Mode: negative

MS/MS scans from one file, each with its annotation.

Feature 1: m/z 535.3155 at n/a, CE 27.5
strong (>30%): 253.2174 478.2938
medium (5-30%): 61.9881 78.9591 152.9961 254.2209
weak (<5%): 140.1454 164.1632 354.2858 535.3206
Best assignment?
No annotation.

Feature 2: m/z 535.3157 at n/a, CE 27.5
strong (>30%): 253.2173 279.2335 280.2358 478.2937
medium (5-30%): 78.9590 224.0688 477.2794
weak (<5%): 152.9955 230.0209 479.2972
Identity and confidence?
No confident match or formula.

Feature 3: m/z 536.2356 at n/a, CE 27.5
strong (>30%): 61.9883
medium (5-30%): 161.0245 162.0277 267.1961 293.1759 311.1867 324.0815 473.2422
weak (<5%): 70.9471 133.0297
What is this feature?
Not annotated.

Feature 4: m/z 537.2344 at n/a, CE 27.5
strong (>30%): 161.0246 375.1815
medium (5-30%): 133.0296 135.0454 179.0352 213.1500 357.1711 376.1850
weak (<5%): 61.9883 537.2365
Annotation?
Ion C27H37O11-, likely [M-H]- of C27H38O11; structure open.
Fragment ions: 537.2365 precursor; 375.1815 C21H27O6-; 357.1711 C21H25O5-; 213.1500 C12H21O3-; 179.0352 C9H7O4-; 161.0246 C9H5O3-; 135.0454 C8H7O2-; 133.0296 C8H5O2-

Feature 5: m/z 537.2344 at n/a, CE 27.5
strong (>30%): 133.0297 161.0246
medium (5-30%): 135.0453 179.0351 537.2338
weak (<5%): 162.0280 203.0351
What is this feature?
Ion C27H37O11-, likely [M-H]- of C27H38O11; structure open.
Fragment ions: 537.2338 precursor; 179.0351 C9H7O4-; 161.0246 C9H5O3-; 135.0453 C8H7O2-; 133.0297 C8H5O2-
